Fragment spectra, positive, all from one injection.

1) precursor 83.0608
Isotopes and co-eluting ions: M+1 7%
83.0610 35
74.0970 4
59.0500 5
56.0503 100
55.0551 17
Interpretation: Unknown. RT = 10.7 min CE 30.

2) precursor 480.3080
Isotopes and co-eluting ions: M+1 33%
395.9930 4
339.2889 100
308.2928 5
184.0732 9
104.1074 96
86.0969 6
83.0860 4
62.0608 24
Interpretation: The ion is C23H47NO7P+. Class: Glycerophospholipids. RT = 10.8 min CE 30.
Peak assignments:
- 339.2889: C21H39O3+
- 184.0732: C5H15NO4P+
- 104.1074: C5H14NO+
- 86.0969: C5H12N+
- 83.0860: C6H11+
- 62.0608: C2H8NO+

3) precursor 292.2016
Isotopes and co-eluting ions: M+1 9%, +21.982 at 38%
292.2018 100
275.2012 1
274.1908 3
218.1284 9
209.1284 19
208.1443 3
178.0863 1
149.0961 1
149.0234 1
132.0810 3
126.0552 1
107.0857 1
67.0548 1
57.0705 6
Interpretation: Likely formula C16H25N3O2 ([M+H]+, ion C16H26N3O2+). Class: Organonitrogen compounds. RT = 10.5 min CE 30.
Peak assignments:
- 292.2018: C16H26N3O2+ (precursor)
- 274.1908: C16H24N3O+
- 218.1284: C12H16N3O+
- 209.1284: C11H17N2O2+
- 208.1443: C11H18N3O+
- 178.0863: C10H12NO2+
- 149.0961: C10H13O+
- 132.0810: C9H10N+
- 126.0552: C6H8NO2+
- 107.0857: C8H11+
- 67.0548: C5H7+
- 57.0705: C4H9+

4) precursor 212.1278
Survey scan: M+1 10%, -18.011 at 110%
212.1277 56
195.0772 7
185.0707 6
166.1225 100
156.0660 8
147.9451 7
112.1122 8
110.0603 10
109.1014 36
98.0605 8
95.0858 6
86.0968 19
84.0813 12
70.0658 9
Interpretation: Likely formula C11H17NO3 ([M+H]+, ion C11H18NO3+). RT = 11.1 min CE 30.
Peak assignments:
- 212.1277: C11H18NO3+ (precursor)
- 166.1225: C10H16NO+
- 156.0660: C7H10NO3+
- 112.1122: C7H14N+
- 110.0603: C6H8NO+
- 109.1014: C8H13+
- 98.0605: C5H8NO+
- 95.0858: C7H11+
- 86.0968: C5H12N+
- 84.0813: C5H10N+
- 70.0658: C4H8N+

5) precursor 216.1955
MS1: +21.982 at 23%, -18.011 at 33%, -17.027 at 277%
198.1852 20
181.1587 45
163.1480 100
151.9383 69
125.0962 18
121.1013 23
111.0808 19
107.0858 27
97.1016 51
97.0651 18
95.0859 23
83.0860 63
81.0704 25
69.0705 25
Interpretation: The ion is C12H26NO2+. RT = 11.2 min CE 30.
Peak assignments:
- 198.1852: C12H24NO+
- 181.1587: C12H21O+
- 163.1480: C12H19+
- 121.1013: C9H13+
- 111.0808: C7H11O+
- 107.0858: C8H11+
- 97.1016: C7H13+
- 97.0651: C6H9O+
- 95.0859: C7H11+
- 83.0860: C6H11+
- 81.0704: C6H9+
- 69.0705: C5H9+

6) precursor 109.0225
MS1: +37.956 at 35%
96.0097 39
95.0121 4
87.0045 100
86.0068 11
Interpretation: Unknown. RT = 11.0 min CE 30.

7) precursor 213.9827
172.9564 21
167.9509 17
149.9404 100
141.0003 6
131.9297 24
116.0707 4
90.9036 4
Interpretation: Not annotated. RT = 10.7 min CE 30.

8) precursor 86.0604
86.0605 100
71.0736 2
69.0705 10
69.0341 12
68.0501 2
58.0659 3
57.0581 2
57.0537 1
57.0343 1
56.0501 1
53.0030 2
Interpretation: Likely formula C4H7NO ([M+H]+, ion C4H8NO+). RT = 10.5 min CE 30.
Peak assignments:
- 86.0605: C4H8NO+ (precursor)
- 69.0341: C4H5O+
- 68.0501: C4H6N+
- 58.0659: C3H8N+
- 57.0343: C3H5O+
- 56.0501: C3H6N+
Ranked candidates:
- 2-Pyrrolidinone, OC1=NCCC1 as [M+H]+ 0.12
- gamma-Aminobutyric acid, NCCCC(=O)O as [M+H-H2O]+ 0.04
- other 0.84

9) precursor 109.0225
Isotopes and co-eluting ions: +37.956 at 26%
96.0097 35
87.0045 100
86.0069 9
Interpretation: Unassigned. RT = 10.6 min CE 30.

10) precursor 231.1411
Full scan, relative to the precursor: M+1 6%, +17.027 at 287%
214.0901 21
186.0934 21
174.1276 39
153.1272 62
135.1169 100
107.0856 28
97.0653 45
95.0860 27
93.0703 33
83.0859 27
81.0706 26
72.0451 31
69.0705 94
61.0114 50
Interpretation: The ion is C12H23O2S+. RT = 10.8 min CE 30.
Peak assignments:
- 153.1272: C10H17O+
- 135.1169: C10H15+
- 107.0856: C8H11+
- 97.0653: C6H9O+
- 95.0860: C7H11+
- 93.0703: C7H9+
- 83.0859: C6H11+
- 81.0706: C6H9+
- 69.0705: C5H9+
- 61.0114: C2H5S+

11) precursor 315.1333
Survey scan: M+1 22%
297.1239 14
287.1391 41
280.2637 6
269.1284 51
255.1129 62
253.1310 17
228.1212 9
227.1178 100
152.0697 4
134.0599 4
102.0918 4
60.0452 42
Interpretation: Likely formula C17H18N2O4 ([M+H]+, ion C17H19N2O4+). RT = 10.5 min CE 30.
Peak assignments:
- 297.1239: C17H17N2O3+
- 287.1391: C16H19N2O3+
- 269.1284: C16H17N2O2+
- 255.1129: C15H15N2O2+
- 227.1178: C14H15N2O+
- 134.0599: C8H8NO+
- 102.0918: C5H12NO+
- 60.0452: C2H6NO+

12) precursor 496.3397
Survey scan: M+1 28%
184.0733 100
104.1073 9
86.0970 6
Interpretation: [M+H]+ of LPC 16:0, C24H50NO7P (rule-based lipid annotation). The spectrum gives chain length, not branching or attachment site. RT = 11.0 min CE 30.
Peak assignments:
- 184.0733: C5H15NO4P+
- 104.1073: C5H14NO+
- 86.0970: C5H12N+

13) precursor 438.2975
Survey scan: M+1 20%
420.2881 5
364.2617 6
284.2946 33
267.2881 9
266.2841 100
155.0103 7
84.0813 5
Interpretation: [M+H]+ of LPE O-16:1, C21H44NO6P; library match, given at the level the spectrum supports. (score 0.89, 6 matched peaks). RT = 11.1 min CE 30.
Peak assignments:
- 420.2881: C21H43NO5P+
- 364.2617: C18H39NO4P+
- 284.2946: C18H38NO+
- 266.2841: C18H36N+
- 155.0103: C3H8O5P+
- 84.0813: C5H10N+

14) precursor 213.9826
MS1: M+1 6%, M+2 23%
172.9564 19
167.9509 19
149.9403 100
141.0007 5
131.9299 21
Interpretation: Unknown. RT = 11.1 min CE 30.

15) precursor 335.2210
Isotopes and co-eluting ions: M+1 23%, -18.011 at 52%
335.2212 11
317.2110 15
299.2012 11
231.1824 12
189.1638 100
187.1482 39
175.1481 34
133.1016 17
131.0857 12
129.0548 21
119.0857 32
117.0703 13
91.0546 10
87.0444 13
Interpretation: The ion is C20H31O4+. RT = 11.0 min CE 30.
Peak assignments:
- 335.2212: C20H31O4+ (precursor)
- 317.2110: C20H29O3+
- 299.2012: C20H27O2+
- 189.1638: C14H21+
- 187.1482: C14H19+
- 175.1481: C13H19+
- 133.1016: C10H13+
- 131.0857: C10H11+
- 129.0548: C6H9O3+
- 119.0857: C9H11+
- 117.0703: C9H9+
- 91.0546: C7H7+
- 87.0444: C4H7O2+

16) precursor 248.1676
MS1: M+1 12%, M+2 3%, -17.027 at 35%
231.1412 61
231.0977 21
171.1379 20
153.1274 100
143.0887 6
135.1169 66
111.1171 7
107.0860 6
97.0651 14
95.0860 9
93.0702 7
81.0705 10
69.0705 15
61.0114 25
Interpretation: The ion is C12H26NO2S+. RT = 10.8 min CE 30.
Peak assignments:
- 231.1412: C12H23O2S+
- 171.1379: C10H19O2+
- 153.1274: C10H17O+
- 143.0887: C8H15S+
- 135.1169: C10H15+
- 111.1171: C8H15+
- 107.0860: C8H11+
- 97.0651: C6H9O+
- 95.0860: C7H11+
- 93.0702: C7H9+
- 81.0705: C6H9+
- 69.0705: C5H9+
- 61.0114: C2H5S+

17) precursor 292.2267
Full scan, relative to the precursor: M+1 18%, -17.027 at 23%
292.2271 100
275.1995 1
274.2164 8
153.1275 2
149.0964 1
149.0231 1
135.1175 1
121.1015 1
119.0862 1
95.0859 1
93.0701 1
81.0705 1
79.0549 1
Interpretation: The ion is C18H30NO2+. RT = 10.7 min CE 30.
Peak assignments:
- 292.2271: C18H30NO2+ (precursor)
- 274.2164: C18H28NO+
- 153.1275: C10H17O+
- 149.0964: C10H13O+
- 135.1175: C10H15+
- 121.1015: C9H13+
- 119.0862: C9H11+
- 95.0859: C7H11+
- 93.0701: C7H9+
- 81.0705: C6H9+
- 79.0549: C6H7+

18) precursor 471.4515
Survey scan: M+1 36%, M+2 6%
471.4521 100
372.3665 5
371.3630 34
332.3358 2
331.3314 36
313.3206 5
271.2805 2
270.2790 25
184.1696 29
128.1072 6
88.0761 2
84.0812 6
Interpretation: Likely formula C28H58N2O3 ([M+H]+, ion C28H59N2O3+). RT = 11.1 min CE 30.
Peak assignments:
- 471.4521: C28H59N2O3+ (precursor)
- 371.3630: C22H47N2O2+
- 331.3314: C19H43N2O2+
- 313.3206: C19H41N2O+
- 270.2790: C17H36NO+
- 184.1696: C11H22NO+
- 128.1072: C7H14NO+
- 88.0761: C4H10NO+
- 84.0812: C5H10N+

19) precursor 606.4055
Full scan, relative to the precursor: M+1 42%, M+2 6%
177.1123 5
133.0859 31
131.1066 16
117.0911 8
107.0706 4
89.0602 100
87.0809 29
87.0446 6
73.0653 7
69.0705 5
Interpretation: Likely formula C27H56O13 ([M+NH4]+, ion C27H60NO13+). RT = 10.6 min CE 30.
Peak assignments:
- 177.1123: C8H17O4+
- 133.0859: C6H13O3+
- 131.1066: C7H15O2+
- 117.0911: C6H13O2+
- 107.0706: C4H11O3+
- 89.0602: C4H9O2+
- 87.0809: C5H11O+
- 87.0446: C4H7O2+
- 73.0653: C4H9O+
- 69.0705: C5H9+
Ranked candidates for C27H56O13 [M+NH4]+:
- CCCOCCOCCOCCOCCOCCOCCOCCOCCOCCOCCOCCOCCO 0.28
- CC(C)OCCOCCOCCOCCOCCOCCOCCOCCOCCOCCOCCOCCO 0.24
- other 0.48

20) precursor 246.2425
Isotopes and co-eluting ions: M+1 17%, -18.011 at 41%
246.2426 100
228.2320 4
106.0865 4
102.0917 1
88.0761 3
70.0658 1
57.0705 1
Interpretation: The ion is C14H32NO2+. RT = 11.2 min CE 30.
Peak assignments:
- 246.2426: C14H32NO2+ (precursor)
- 228.2320: C14H30NO+
- 57.0705: C4H9+

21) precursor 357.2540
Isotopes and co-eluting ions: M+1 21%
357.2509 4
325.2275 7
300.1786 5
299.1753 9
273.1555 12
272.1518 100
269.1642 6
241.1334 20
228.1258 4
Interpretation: The ion is C22H33N2O2+. RT = 10.9 min CE 30.
Peak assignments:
- 357.2509: C22H33N2O2+ (precursor)
- 325.2275: C21H29N2O+
- 299.1753: C18H23N2O2+
- 272.1518: C16H20N2O2+•
- 241.1334: C15H17N2O+

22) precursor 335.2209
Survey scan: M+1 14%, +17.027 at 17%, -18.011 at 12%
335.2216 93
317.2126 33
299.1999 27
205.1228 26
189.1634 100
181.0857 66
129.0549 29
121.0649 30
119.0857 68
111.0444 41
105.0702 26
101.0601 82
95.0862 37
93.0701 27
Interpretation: The ion is C20H31O4+. RT = 10.5 min CE 30.
Peak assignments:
- 335.2216: C20H31O4+ (precursor)
- 317.2126: C20H29O3+
- 299.1999: C20H27O2+
- 205.1228: C13H17O2+
- 189.1634: C14H21+
- 181.0857: C10H13O3+
- 129.0549: C6H9O3+
- 121.0649: C8H9O+
- 119.0857: C9H11+
- 111.0444: C6H7O2+
- 105.0702: C8H9+
- 101.0601: C5H9O2+
- 95.0862: C7H11+
- 93.0701: C7H9+

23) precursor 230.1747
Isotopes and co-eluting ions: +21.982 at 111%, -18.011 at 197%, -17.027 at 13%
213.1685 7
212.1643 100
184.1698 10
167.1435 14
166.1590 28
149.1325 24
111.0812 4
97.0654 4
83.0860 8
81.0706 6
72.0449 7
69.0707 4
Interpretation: Likely formula C12H23NO3 ([M+H]+, ion C12H24NO3+). RT = 11.0 min CE 30.
Peak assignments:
- 212.1643: C12H22NO2+
- 184.1698: C11H22NO+
- 167.1435: C11H19O+
- 166.1590: C11H20N+
- 149.1325: C11H17+
- 111.0812: C7H11O+
- 97.0654: C6H9O+
- 83.0860: C6H11+
- 81.0706: C6H9+
- 72.0449: C3H6NO+
- 69.0707: C5H9+
Ranked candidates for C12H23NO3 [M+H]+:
- 12-amino-12-oxododecanoic acid, NC(=O)CCCCCCCCCCC(=O)O (in silico) 0.21
- other 0.79

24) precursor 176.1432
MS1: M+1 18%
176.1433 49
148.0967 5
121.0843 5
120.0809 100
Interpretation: The ion is C12H18N+. RT = 10.6 min CE 30.
Peak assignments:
- 176.1433: C12H18N+ (precursor)
- 120.0809: C8H10N+

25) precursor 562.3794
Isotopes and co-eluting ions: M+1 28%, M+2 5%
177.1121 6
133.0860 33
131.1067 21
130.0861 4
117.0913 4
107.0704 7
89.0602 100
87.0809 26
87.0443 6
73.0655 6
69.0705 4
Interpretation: Likely formula C25H52O12 ([M+NH4]+, ion C25H56NO12+). RT = 10.5 min CE 30.
Peak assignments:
- 177.1121: C8H17O4+
- 133.0860: C6H13O3+
- 131.1067: C7H15O2+
- 117.0913: C6H13O2+
- 107.0704: C4H11O3+
- 89.0602: C4H9O2+
- 87.0809: C5H11O+
- 87.0443: C4H7O2+
- 73.0655: C4H9O+
- 69.0705: C5H9+
Ranked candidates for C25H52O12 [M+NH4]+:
- CCCOCCOCCOCCOCCOCCOCCOCCOCCOCCOCCOCCO 0.43
- CC(C)OCCOCCOCCOCCOCCOCCOCCOCCOCCOCCOCCO 0.24
- other 0.33

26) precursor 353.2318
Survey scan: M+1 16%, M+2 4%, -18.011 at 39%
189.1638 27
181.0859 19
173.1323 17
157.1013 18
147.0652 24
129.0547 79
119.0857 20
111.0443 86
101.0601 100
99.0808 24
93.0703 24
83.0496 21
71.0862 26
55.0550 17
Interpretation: The ion is C20H33O5+. RT = 10.6 min CE 30.
Peak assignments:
- 189.1638: C14H21+
- 181.0859: C10H13O3+
- 173.1323: C13H17+
- 157.1013: C12H13+
- 147.0652: C6H11O4+
- 129.0547: C6H9O3+
- 119.0857: C9H11+
- 111.0443: C6H7O2+
- 101.0601: C5H9O2+
- 99.0808: C6H11O+
- 93.0703: C7H9+
- 83.0496: C5H7O+
- 71.0862: C5H11+
- 55.0550: C4H7+

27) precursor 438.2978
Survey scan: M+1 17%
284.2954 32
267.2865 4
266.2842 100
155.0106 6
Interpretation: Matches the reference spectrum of LPE O-16:1: C21H44NO6P, ion [M+H]+. RT = 10.7 min CE 30.
Peak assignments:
- 284.2954: C18H38NO+
- 266.2842: C18H36N+
- 155.0106: C3H8O5P+

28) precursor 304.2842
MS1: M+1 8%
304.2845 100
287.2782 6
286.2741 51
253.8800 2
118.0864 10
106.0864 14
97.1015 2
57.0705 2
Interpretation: Likely formula C17H37NO3 ([M+H]+, ion C17H38NO3+). RT = 10.9 min CE 30.
Peak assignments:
- 304.2845: C17H38NO3+ (precursor)
- 286.2741: C17H36NO2+
- 118.0864: C5H12NO2+
- 106.0864: C4H12NO2+
- 97.1015: C7H13+
- 57.0705: C4H9+
Ranked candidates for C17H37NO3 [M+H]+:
- CCCCCCCCCCCC(O)CN(CCO)CCO (in silico) 0.20
- other 0.80

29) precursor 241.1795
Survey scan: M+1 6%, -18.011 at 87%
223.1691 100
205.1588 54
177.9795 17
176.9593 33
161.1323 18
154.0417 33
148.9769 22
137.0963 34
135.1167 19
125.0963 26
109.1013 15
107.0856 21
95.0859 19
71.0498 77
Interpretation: The ion is C14H25O3+. RT = 10.9 min CE 30.
Peak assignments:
- 223.1691: C14H23O2+
- 205.1588: C14H21O+
- 161.1323: C12H17+
- 137.0963: C9H13O+
- 135.1167: C10H15+
- 125.0963: C8H13O+
- 109.1013: C8H13+
- 107.0856: C8H11+
- 95.0859: C7H11+
- 71.0498: C4H7O+

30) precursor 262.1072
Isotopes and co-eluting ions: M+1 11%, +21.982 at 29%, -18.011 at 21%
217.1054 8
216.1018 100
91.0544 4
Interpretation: Likely formula C14H15NO4 ([M+H]+, ion C14H16NO4+). RT = 10.5 min CE 30.
Peak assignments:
- 216.1018: C13H14NO2+
- 91.0544: C7H7+

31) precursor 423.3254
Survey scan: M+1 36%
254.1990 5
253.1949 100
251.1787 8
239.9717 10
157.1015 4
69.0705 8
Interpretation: The ion is C29H43O2+. RT = 11.0 min CE 30.
Peak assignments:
- 253.1949: C19H25+
- 157.1015: C12H13+
- 69.0705: C5H9+

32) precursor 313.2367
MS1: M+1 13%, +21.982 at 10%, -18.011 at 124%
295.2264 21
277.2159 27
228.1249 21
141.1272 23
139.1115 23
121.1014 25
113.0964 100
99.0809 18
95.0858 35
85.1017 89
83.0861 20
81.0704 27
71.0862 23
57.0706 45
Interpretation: The ion is C18H33O4+. RT = 11.2 min CE 30.
Peak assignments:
- 295.2264: C18H31O3+
- 277.2159: C18H29O2+
- 141.1272: C9H17O+
- 139.1115: C9H15O+
- 121.1014: C9H13+
- 113.0964: C7H13O+
- 99.0809: C6H11O+
- 95.0858: C7H11+
- 85.1017: C6H13+
- 83.0861: C6H11+
- 81.0704: C6H9+
- 71.0862: C5H11+
- 57.0706: C4H9+

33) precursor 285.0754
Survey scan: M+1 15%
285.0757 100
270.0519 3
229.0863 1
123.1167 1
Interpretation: The ion is C16H13O5+. RT = 10.7 min CE 30.
Peak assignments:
- 285.0757: C16H13O5+ (precursor)
- 270.0519: C15H10O5+•
- 229.0863: C14H13O3+
Ranked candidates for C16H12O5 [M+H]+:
- biochanin A, COc1ccc(-c2coc3cc(O)cc(O)c3c2=O)cc1 0.30
- Glycitein, COc1cc2c(=O)c(-c3ccc(O)cc3)coc2cc1O 0.05
- Genkwanin, COc1cc(O)c2c(=O)cc(-c3ccc(O)cc3)oc2c1 0.04
- wogonin, COc1c(O)cc(O)c2c(=O)cc(-c3ccccc3)oc12 0.04
- other 0.57

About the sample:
Organism: Mus musculus
Instrument: Thermo Q Exactive Orbitrap
Time: day 21 after surgery
Material: kidney
Method: positive mode
Treatment: sham surgery
Strain: C57BL/6
Project: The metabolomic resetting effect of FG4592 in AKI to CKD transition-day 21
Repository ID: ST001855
